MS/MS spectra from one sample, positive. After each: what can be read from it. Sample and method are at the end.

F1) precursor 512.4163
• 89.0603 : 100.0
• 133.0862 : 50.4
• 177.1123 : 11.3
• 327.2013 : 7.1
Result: Likely formula C26H54O8 ([M+NH4]+, ion C26H58NO8+). (p = 0.95). tR 10.4 min.
Ranked candidates for C26H54O8 [M+NH4]+: 0.30 Dodecylheptaglycol, CCCCCCCCCCCCOCCOCCOCCOCCOCCOCCOCCO; 0.05 CCCCCCCCCCC(C)OCCOCCOCCOCCOCCOCCOCCO (in silico); 0.65 not listed
Annotated peaks: m/z 327.2013 C14H31O8+; m/z 177.1123 C8H17O4+; m/z 133.0862 C6H13O3+; m/z 89.0603 C4H9O2+

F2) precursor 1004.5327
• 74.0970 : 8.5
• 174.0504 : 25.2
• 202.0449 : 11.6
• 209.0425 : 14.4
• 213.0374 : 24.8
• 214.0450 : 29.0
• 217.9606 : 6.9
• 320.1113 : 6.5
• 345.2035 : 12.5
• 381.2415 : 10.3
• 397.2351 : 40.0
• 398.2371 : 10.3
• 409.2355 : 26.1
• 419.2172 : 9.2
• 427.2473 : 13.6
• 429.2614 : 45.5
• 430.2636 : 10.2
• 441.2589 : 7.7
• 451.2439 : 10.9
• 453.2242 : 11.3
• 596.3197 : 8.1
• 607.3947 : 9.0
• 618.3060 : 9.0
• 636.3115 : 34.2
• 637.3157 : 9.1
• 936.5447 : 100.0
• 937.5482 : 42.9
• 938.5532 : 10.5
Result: Not annotated. tR 10.4 min.

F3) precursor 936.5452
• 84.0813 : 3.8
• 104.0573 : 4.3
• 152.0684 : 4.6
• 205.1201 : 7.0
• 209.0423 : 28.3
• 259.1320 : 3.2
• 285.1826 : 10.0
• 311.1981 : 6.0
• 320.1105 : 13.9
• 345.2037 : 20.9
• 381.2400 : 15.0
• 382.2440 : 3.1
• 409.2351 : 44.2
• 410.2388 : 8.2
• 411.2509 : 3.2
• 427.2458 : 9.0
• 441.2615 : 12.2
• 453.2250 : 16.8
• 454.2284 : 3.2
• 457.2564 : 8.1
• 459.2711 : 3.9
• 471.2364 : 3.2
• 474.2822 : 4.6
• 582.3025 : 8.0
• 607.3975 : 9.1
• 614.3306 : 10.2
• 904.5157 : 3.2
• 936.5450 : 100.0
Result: Ion formula C51H79NNaO13+; adduct and structure open. (p = 1.00). tR 10.5 min.
Annotated peaks: m/z 936.5450 C51H79NNaO13+ precursor; m/z 614.3306 C32H49NNaO9+; m/z 607.3975 C36H56NaO6+; m/z 582.3025 C28H47NaO11+•; m/z 474.2822 C25H41NNaO6+; m/z 471.2364 C25H36NaO7+; m/z 459.2711 C25H40NaO6+; m/z 457.2564 C25H38NaO6+; m/z 453.2250 C25H34NaO6+; m/z 441.2615 C25H38NaO5+; m/z 427.2458 C24H36NaO5+; m/z 411.2509 C24H36NaO4+; m/z 409.2351 C24H34NaO4+; m/z 381.2400 C23H34NaO3+; m/z 345.2037 C19H30NaO4+; m/z 320.1105 C14H19NNaO6+; m/z 311.1981 C19H28NaO2+; m/z 285.1826 C17H26NaO2+; m/z 209.0423 C8H10NaO5+; m/z 205.1201 C11H18NaO2+; m/z 152.0684 C6H11NNaO2+; m/z 84.0813 C5H10N+

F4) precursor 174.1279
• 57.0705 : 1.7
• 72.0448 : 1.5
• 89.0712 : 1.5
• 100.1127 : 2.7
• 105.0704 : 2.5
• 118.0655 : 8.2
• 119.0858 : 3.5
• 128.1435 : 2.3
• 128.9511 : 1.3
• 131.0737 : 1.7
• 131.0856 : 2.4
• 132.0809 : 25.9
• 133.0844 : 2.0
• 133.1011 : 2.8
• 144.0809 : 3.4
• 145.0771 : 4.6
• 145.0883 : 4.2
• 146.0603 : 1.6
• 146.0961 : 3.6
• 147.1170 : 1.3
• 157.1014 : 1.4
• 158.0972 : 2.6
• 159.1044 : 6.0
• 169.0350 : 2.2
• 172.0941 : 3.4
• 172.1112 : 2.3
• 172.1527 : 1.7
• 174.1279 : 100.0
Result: Likely formula C12H15N ([M+H]+, ion C12H16N+). (p = 1.00). tR 10.5 min.
Ranked candidates for C12H15N [M+H]+: 0.46 2,2,4-Trimethyl-1,2-dihydroquinoline, CC1=CC(C)(C)Nc2ccccc21; 0.54 not listed
Annotated peaks: m/z 174.1279 C12H16N+ precursor; m/z 159.1044 C11H13N+•; m/z 158.0972 C11H12N+; m/z 157.1014 C12H13+; m/z 147.1170 C11H15+; m/z 146.0961 C10H12N+; m/z 145.0883 C10H11N+•; m/z 144.0809 C10H10N+; m/z 133.1011 C10H13+; m/z 132.0809 C9H10N+; m/z 131.0856 C10H11+; m/z 119.0858 C9H11+; m/z 118.0655 C8H8N+; m/z 105.0704 C8H9+; m/z 57.0705 C4H9+

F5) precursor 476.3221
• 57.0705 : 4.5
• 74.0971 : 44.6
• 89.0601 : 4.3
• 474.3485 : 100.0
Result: Not annotated. tR 10.5 min.

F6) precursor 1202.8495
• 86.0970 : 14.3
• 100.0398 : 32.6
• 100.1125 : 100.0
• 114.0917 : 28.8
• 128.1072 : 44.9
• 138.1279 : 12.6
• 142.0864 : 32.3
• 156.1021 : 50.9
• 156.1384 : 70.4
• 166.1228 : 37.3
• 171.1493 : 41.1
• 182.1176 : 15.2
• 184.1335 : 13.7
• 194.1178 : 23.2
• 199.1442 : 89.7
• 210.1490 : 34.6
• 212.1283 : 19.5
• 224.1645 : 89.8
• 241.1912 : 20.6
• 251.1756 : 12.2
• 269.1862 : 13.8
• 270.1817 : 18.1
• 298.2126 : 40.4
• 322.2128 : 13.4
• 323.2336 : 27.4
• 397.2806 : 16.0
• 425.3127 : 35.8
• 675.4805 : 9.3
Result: Likely formula C62H111N11O12 ([M+H]+, ion C62H112N11O12+). (p = 1.00). tR 10.5 min.
Annotated peaks: m/z 323.2336 C18H31N2O3+; m/z 322.2128 C17H28N3O3+; m/z 298.2126 C15H28N3O3+; m/z 270.1817 C13H24N3O3+; m/z 269.1862 C14H25N2O3+; m/z 251.1756 C14H23N2O2+; m/z 241.1912 C13H25N2O2+; m/z 224.1645 C13H22NO2+; m/z 212.1283 C11H18NO3+; m/z 210.1490 C12H20NO2+; m/z 199.1442 C10H19N2O2+; m/z 194.1178 C11H16NO2+; m/z 184.1335 C10H18NO2+; m/z 182.1176 C10H16NO2+; m/z 171.1493 C9H19N2O+; m/z 166.1228 C10H16NO+; m/z 156.1384 C9H18NO+; m/z 156.1021 C8H14NO2+; m/z 142.0864 C7H12NO2+; m/z 138.1279 C9H16N+; m/z 128.1072 C7H14NO+; m/z 114.0917 C6H12NO+; m/z 100.1125 C6H14N+; m/z 100.0398 C4H6NO2+; m/z 86.0970 C5H12N+

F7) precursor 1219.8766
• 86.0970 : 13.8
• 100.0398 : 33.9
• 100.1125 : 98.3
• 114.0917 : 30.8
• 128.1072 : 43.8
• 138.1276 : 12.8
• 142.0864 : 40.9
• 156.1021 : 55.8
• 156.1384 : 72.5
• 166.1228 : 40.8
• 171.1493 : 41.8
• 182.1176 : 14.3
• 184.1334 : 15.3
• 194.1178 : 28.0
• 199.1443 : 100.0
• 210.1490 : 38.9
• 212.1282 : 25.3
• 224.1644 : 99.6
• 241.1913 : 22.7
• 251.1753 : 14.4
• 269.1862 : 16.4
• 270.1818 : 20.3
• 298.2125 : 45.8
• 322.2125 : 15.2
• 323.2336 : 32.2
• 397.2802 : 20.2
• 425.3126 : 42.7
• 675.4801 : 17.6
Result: Likely formula C62H111N11O12 ([M+NH4]+, ion C62H115N12O12+). Class: Peptidomimetics. (p = 1.00). tR 10.5 min.
Annotated peaks: m/z 397.2802 C19H41O8+; m/z 323.2336 C18H31N2O3+; m/z 322.2125 C17H28N3O3+; m/z 298.2125 C15H28N3O3+; m/z 270.1818 C13H24N3O3+; m/z 269.1862 C14H25N2O3+; m/z 251.1753 C14H23N2O2+; m/z 241.1913 C13H25N2O2+; m/z 224.1644 C13H22NO2+; m/z 212.1282 C11H18NO3+; m/z 210.1490 C12H20NO2+; m/z 199.1443 C10H19N2O2+; m/z 194.1178 C11H16NO2+; m/z 184.1334 C10H18NO2+; m/z 182.1176 C10H16NO2+; m/z 171.1493 C9H19N2O+; m/z 166.1228 C10H16NO+; m/z 156.1384 C9H18NO+; m/z 156.1021 C8H14NO2+; m/z 142.0864 C7H12NO2+; m/z 138.1276 C9H16N+; m/z 128.1072 C7H14NO+; m/z 114.0917 C6H12NO+; m/z 100.1125 C6H14N+; m/z 100.0398 C4H6NO2+; m/z 86.0970 C5H12N+

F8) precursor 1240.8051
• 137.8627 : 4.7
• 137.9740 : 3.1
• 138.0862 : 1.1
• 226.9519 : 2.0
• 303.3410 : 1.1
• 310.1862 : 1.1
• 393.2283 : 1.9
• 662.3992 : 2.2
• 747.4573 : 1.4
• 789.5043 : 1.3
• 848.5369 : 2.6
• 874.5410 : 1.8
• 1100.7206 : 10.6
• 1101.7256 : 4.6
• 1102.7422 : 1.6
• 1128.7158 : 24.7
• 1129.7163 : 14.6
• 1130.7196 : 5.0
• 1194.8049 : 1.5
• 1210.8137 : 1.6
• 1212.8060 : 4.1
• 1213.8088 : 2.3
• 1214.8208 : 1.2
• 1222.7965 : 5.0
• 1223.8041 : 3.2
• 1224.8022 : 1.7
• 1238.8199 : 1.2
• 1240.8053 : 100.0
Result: Likely formula C62H111N11O12 ([M+K]+, ion C62H111KN11O12+). (p = 0.98). tR 10.6 min.
Annotated peaks: m/z 1240.8053 C62H111KN11O12+ precursor; m/z 1223.8041 C62H110KN11O11+•; m/z 1222.7965 C62H109KN11O11+; m/z 1129.7163 C59H98KN10O9+; m/z 1128.7158 C55H99KN11O11+; m/z 1100.7206 C54H99KN11O10+

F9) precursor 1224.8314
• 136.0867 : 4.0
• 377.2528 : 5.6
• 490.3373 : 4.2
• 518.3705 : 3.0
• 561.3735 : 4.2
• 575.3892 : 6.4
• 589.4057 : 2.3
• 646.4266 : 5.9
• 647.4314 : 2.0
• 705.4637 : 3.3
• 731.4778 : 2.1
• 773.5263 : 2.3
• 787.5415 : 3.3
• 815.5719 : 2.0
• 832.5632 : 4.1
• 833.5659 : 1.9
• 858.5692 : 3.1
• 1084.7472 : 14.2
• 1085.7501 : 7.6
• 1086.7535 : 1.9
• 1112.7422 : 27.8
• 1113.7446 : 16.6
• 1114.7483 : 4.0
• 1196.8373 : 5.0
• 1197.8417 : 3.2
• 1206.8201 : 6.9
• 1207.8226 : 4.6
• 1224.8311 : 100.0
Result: Likely formula C62H111N11O12 ([M+Na]+, ion C62H111N11NaO12+). (p = 1.00). tR 10.6 min.
Ranked candidates for C62H111N11O12 [M+Na]+: 0.08 CC=CCC(C)C(O)C1C(=O)NC(CC)C(=O)N(C)CC(=O)N(C)C(CC(C)C)C(=O)NC(C(C)C)C(=O)N(C)C(CC(C)C)C(=O)NC(C)C(=O)N(C)CC(=O)N(C)C(CC(C)C)C(=O)N(C)C(CC(C)C)C(=O)N(C)C(C(C)C)C(=O)N1C; 0.05 CC=CCC(C)C(O)C1C(=O)NC(CC)C(=O)N(C)CC(=O)N(C)C(C)C(=O)NC(C(C)C)C(=O)N(C)C(CC(C)C)C(=O)NC(CC(C)C)C(=O)NC(C)C(=O)N(C)C(CC(C)C)C(=O)N(C)C(CC(C)C)C(=O)N(C)C(C(C)C)C(=O)N1C; 0.05 CC=CCC(C)C(O)C1C(=O)NC(CC)C(=O)N(C)CC(=O)N(C)C(C(C)CC)C(=O)NC(C(C)C)C(=O)N(C)C(CC(C)C)C(=O)NC(C)C(=O)NC(C)C(=O)N(C)C(CC(C)C)C(=O)N(C)C(CC(C)C)C(=O)N(C)C(C(C)C)C(=O)N1C; 0.05 CC=CCC(C)C(O)C1C(=O)NC(CC)C(=O)N(C)CC(=O)N(CC)C(C(C)C)C(=O)NC(C(C)C)C(=O)N(C)C(CC(C)C)C(=O)NC(C)C(=O)NC(C)C(=O)N(C)C(CC(C)C)C(=O)N(C)C(CC(C)C)C(=O)N(C)C(C(C)C)C(=O)N1C; 0.77 not listed
Annotated peaks: m/z 1224.8311 C62H111N11NaO12+ precursor; m/z 1206.8201 C62H109N11NaO11+; m/z 1196.8373 C61H111N11NaO11+; m/z 1112.7422 C55H99N11NaO11+; m/z 1084.7472 C54H99N11NaO10+; m/z 136.0867 C7H10N3+

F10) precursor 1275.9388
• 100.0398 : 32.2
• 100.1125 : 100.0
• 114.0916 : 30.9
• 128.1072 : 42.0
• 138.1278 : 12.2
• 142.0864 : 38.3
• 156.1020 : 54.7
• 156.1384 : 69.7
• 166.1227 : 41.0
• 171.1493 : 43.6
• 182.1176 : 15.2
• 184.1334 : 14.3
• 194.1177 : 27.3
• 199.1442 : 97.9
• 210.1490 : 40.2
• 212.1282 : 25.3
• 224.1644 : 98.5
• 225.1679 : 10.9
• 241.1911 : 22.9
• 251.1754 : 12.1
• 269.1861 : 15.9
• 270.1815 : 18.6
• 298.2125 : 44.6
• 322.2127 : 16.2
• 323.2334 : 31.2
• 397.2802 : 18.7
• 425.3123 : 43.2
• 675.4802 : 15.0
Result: Ion formula C66H123N12O12+; adduct and structure open. (p = 0.91). tR 10.6 min.
Annotated peaks: m/z 397.2802 C19H41O8+; m/z 323.2334 C18H31N2O3+; m/z 322.2127 C17H28N3O3+; m/z 298.2125 C15H28N3O3+; m/z 270.1815 C13H24N3O3+; m/z 269.1861 C14H25N2O3+; m/z 251.1754 C14H23N2O2+; m/z 241.1911 C13H25N2O2+; m/z 224.1644 C13H22NO2+; m/z 212.1282 C11H18NO3+; m/z 210.1490 C12H20NO2+; m/z 199.1442 C10H19N2O2+; m/z 194.1177 C11H16NO2+; m/z 184.1334 C10H18NO2+; m/z 182.1176 C10H16NO2+; m/z 171.1493 C9H19N2O+; m/z 166.1227 C10H16NO+; m/z 156.1384 C9H18NO+; m/z 156.1020 C8H14NO2+; m/z 142.0864 C7H12NO2+; m/z 138.1278 C9H16N+; m/z 128.1072 C7H14NO+; m/z 114.0916 C6H12NO+; m/z 100.1125 C6H14N+; m/z 100.0398 C4H6NO2+

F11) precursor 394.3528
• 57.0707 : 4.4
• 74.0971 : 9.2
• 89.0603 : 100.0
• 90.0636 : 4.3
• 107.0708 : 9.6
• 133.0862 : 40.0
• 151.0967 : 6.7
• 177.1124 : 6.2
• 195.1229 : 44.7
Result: Likely formula C21H44O5 ([M+NH4]+, ion C21H48NO5+). Class: Organooxygen compounds. (p = 0.98). tR 10.7 min.
Ranked candidates for C21H44O5 [M+NH4]+: 0.13 2-[2-[2-(2-tridecoxyethoxy)ethoxy]ethoxy]ethanol, CCCCCCCCCCCCCOCCOCCOCCOCCO; 0.06 2-[2-[2-(2-tridecan-7-yloxyethoxy)ethoxy]ethoxy]ethanol, CCCCCCC(CCCCCC)OCCOCCOCCOCCO; 0.04 CCCCCCCCCCCC(C)OCCOCCOCCOCCO (in silico); 0.77 not listed
Annotated peaks: m/z 195.1229 C8H19O5+; m/z 151.0967 C6H15O4+; m/z 107.0708 C4H11O3+; m/z 57.0707 C4H9+

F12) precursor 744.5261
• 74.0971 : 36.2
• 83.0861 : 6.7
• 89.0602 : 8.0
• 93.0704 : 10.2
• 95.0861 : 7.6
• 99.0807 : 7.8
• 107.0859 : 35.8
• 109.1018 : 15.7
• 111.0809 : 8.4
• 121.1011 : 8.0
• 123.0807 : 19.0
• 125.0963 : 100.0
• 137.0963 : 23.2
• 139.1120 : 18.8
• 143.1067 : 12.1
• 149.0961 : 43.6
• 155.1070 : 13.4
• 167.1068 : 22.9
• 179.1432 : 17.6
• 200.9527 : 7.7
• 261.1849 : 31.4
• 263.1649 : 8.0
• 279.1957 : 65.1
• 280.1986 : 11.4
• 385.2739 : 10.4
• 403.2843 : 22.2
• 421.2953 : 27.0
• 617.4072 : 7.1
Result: Ion formula C40H74NO11+; adduct and structure open. (p = 0.99). tR 10.7 min.
Annotated peaks: m/z 421.2953 C25H41O5+; m/z 403.2843 C25H39O4+; m/z 385.2739 C25H37O3+; m/z 279.1957 C17H27O3+; m/z 263.1649 C16H23O3+; m/z 261.1849 C17H25O2+; m/z 179.1432 C12H19O+; m/z 167.1068 C10H15O2+; m/z 155.1070 C9H15O2+; m/z 149.0961 C10H13O+; m/z 143.1067 C8H15O2+; m/z 139.1120 C9H15O+; m/z 137.0963 C9H13O+; m/z 125.0963 C8H13O+; m/z 123.0807 C8H11O+; m/z 121.1011 C9H13+; m/z 111.0809 C7H11O+; m/z 109.1018 C8H13+; m/z 107.0859 C8H11+; m/z 99.0807 C6H11O+; m/z 95.0861 C7H11+; m/z 93.0704 C7H9+; m/z 83.0861 C6H11+

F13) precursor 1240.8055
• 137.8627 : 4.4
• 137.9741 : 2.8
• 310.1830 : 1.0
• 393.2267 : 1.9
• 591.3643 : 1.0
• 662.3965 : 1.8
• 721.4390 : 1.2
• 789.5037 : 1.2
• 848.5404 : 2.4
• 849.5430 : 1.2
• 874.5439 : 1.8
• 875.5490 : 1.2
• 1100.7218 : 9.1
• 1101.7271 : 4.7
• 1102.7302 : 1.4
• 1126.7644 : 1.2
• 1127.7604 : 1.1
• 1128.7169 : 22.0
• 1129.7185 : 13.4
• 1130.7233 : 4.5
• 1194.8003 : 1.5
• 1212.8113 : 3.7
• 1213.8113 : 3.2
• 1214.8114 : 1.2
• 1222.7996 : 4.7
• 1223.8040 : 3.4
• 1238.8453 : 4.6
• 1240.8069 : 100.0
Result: Likely formula C62H111N11O12 ([M+K]+, ion C62H111KN11O12+). (p = 0.98). tR 10.7 min.
Annotated peaks: m/z 1240.8069 C62H111KN11O12+ precursor; m/z 1223.8040 C62H110KN11O11+•; m/z 1212.8113 C61H111KN11O11+; m/z 1194.8003 C61H109KN11O10+; m/z 1129.7185 C59H98KN10O9+; m/z 1128.7169 C55H99KN11O11+; m/z 1101.7271 C56H97N10O12+; m/z 1100.7218 C54H99KN11O10+; m/z 310.1830 C9H24N7O5+

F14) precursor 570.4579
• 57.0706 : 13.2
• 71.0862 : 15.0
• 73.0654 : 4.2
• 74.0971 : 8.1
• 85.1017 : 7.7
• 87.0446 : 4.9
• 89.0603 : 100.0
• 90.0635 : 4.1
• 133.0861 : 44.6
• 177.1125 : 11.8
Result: Likely formula C29H60O9 ([M+NH4]+, ion C29H64NO9+). (p = 0.93). tR 10.7 min.
Ranked candidates for C29H60O9 [M+NH4]+: 0.26 CCCCCCCCCCCC(C)OCCOCCOCCOCCOCCOCCOCCOCCO; 0.14 CCCCCCCCCCCCCOCCOCCOCCOCCOCCOCCOCCOCCO; 0.04 CCCCCCCCCCC(CC)OCCOCCOCCOCCOCCOCCOCCOCCO (in silico); 0.03 CCCCCCC(CCCCCC)OCCOCCOCCOCCOCCOCCOCCOCCO (in silico); 0.53 not listed
Annotated peaks: m/z 177.1125 C8H17O4+; m/z 133.0861 C6H13O3+; m/z 89.0603 C4H9O2+; m/z 87.0446 C4H7O2+; m/z 85.1017 C6H13+; m/z 73.0654 C4H9O+; m/z 71.0862 C5H11+; m/z 57.0706 C4H9+

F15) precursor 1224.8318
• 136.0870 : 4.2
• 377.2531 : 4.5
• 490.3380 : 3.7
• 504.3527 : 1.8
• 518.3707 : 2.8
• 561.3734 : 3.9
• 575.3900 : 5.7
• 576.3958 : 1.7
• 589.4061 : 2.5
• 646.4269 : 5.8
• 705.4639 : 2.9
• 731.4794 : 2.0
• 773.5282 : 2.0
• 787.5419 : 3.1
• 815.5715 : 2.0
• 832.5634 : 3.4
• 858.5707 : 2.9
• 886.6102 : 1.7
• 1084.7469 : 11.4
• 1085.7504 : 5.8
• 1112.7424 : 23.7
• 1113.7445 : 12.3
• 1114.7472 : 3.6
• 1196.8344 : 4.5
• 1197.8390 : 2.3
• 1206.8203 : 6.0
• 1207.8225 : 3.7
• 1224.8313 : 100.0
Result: Ion formula C62H111N11NaO12+; adduct and structure open. (p = 1.00). tR 10.7 min.
Annotated peaks: m/z 1224.8313 C62H111N11NaO12+ precursor; m/z 1206.8203 C62H109N11NaO11+; m/z 1196.8344 C61H111N11NaO11+; m/z 1112.7424 C55H99N11NaO11+; m/z 1084.7469 C54H99N11NaO10+; m/z 136.0870 C7H10N3+

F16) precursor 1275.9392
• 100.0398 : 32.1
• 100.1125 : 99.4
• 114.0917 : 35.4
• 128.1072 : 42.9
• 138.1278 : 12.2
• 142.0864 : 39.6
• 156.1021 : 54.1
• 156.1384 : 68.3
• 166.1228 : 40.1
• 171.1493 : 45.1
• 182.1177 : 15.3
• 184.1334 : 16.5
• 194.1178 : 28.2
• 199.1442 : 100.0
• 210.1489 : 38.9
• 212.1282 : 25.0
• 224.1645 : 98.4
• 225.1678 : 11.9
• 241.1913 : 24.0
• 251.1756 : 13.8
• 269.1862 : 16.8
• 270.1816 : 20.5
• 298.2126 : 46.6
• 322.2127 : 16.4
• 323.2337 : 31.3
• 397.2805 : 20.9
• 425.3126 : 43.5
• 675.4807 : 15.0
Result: Ion formula C66H123N12O12+; adduct and structure open. (p = 0.91). tR 10.7 min.
Annotated peaks: m/z 323.2337 C18H31N2O3+; m/z 322.2127 C17H28N3O3+; m/z 298.2126 C15H28N3O3+; m/z 270.1816 C13H24N3O3+; m/z 269.1862 C14H25N2O3+; m/z 251.1756 C14H23N2O2+; m/z 241.1913 C13H25N2O2+; m/z 224.1645 C13H22NO2+; m/z 212.1282 C11H18NO3+; m/z 210.1489 C12H20NO2+; m/z 199.1442 C10H19N2O2+; m/z 194.1178 C11H16NO2+; m/z 184.1334 C10H18NO2+; m/z 182.1177 C10H16NO2+; m/z 171.1493 C9H19N2O+; m/z 166.1228 C10H16NO+; m/z 156.1384 C9H18NO+; m/z 156.1021 C8H14NO2+; m/z 142.0864 C7H12NO2+; m/z 138.1278 C9H16N+; m/z 128.1072 C7H14NO+; m/z 114.0917 C6H12NO+; m/z 100.1125 C6H14N+; m/z 100.0398 C4H6NO2+

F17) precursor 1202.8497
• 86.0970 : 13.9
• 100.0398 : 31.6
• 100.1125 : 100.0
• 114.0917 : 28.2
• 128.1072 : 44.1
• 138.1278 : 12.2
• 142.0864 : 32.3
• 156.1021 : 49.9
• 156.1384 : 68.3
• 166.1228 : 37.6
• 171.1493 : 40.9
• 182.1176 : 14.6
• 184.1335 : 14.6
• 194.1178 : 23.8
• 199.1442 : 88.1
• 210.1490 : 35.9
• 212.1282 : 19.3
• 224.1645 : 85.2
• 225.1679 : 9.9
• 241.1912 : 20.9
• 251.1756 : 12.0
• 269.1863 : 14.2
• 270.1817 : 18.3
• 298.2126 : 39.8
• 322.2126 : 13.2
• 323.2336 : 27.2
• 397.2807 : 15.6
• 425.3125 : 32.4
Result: Likely formula C62H111N11O12 ([M+H]+, ion C62H112N11O12+). (p = 1.00). tR 10.7 min.
Annotated peaks: m/z 323.2336 C18H31N2O3+; m/z 322.2126 C17H28N3O3+; m/z 298.2126 C15H28N3O3+; m/z 270.1817 C13H24N3O3+; m/z 269.1863 C14H25N2O3+; m/z 251.1756 C14H23N2O2+; m/z 241.1912 C13H25N2O2+; m/z 224.1645 C13H22NO2+; m/z 212.1282 C11H18NO3+; m/z 210.1490 C12H20NO2+; m/z 199.1442 C10H19N2O2+; m/z 194.1178 C11H16NO2+; m/z 184.1335 C10H18NO2+; m/z 182.1176 C10H16NO2+; m/z 171.1493 C9H19N2O+; m/z 166.1228 C10H16NO+; m/z 156.1384 C9H18NO+; m/z 156.1021 C8H14NO2+; m/z 142.0864 C7H12NO2+; m/z 138.1278 C9H16N+; m/z 128.1072 C7H14NO+; m/z 114.0917 C6H12NO+; m/z 100.1125 C6H14N+; m/z 100.0398 C4H6NO2+; m/z 86.0970 C5H12N+

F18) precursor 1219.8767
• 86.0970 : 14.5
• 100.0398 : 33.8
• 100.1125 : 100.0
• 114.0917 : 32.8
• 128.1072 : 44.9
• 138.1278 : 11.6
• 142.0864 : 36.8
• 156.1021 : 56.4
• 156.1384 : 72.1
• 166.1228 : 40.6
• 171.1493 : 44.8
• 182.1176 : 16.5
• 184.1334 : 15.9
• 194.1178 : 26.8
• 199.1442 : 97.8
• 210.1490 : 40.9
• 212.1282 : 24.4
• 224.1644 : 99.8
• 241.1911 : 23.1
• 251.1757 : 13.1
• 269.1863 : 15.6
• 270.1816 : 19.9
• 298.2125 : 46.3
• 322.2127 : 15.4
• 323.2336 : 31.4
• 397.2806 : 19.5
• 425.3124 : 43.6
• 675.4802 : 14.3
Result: Likely formula C62H111N11O12 ([M+NH4]+, ion C62H115N12O12+). (p = 1.00). tR 10.7 min.
Annotated peaks: m/z 323.2336 C18H31N2O3+; m/z 322.2127 C17H28N3O3+; m/z 298.2125 C15H28N3O3+; m/z 270.1816 C13H24N3O3+; m/z 269.1863 C14H25N2O3+; m/z 251.1757 C14H23N2O2+; m/z 241.1911 C13H25N2O2+; m/z 224.1644 C13H22NO2+; m/z 212.1282 C11H18NO3+; m/z 210.1490 C12H20NO2+; m/z 199.1442 C10H19N2O2+; m/z 194.1178 C11H16NO2+; m/z 184.1334 C10H18NO2+; m/z 182.1176 C10H16NO2+; m/z 171.1493 C9H19N2O+; m/z 166.1228 C10H16NO+; m/z 156.1384 C9H18NO+; m/z 156.1021 C8H14NO2+; m/z 142.0864 C7H12NO2+; m/z 138.1278 C9H16N+; m/z 128.1072 C7H14NO+; m/z 114.0917 C6H12NO+; m/z 100.1125 C6H14N+; m/z 100.0398 C4H6NO2+; m/z 86.0970 C5H12N+

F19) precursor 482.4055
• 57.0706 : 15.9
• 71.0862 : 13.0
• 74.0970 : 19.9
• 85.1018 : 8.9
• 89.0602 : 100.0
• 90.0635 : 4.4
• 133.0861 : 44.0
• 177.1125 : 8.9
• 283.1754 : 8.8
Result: Likely formula C25H52O7 ([M+NH4]+, ion C25H56NO7+). Class: Organooxygen compounds. (p = 0.92). tR 10.7 min.
Ranked candidates for C25H52O7 [M+NH4]+: 0.21 CCCCCCCCCCCCCOCCOCCOCCOCCOCCOCCO; 0.12 CCCCCCCCCCCC(C)OCCOCCOCCOCCOCCOCCO (in silico); 0.03 CC(C)CCCCCCCCCCOCCOCCOCCOCCOCCOCCO; 0.64 not listed
Annotated peaks: m/z 283.1754 C12H27O7+; m/z 85.1018 C6H13+; m/z 71.0862 C5H11+; m/z 57.0706 C4H9+

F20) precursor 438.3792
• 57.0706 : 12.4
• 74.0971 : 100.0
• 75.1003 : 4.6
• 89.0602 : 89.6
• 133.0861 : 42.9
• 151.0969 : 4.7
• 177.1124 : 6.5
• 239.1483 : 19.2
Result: Ion formula C23H52NO6+; adduct and structure open. (p = 0.97). tR 10.8 min.
Annotated peaks: m/z 239.1483 C10H23O6+; m/z 151.0969 C6H15O4+; m/z 57.0706 C4H9+

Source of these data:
Mass spectrometer: Q Exactive HF
Preparation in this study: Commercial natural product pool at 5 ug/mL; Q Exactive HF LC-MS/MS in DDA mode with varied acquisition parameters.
Method: DDA, isolation window setting 4
Dose: 5 ug/mL
Material: commercial natural products pool
Study: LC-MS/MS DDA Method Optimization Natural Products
Keywords: Natural compounds, Parameters, DDA
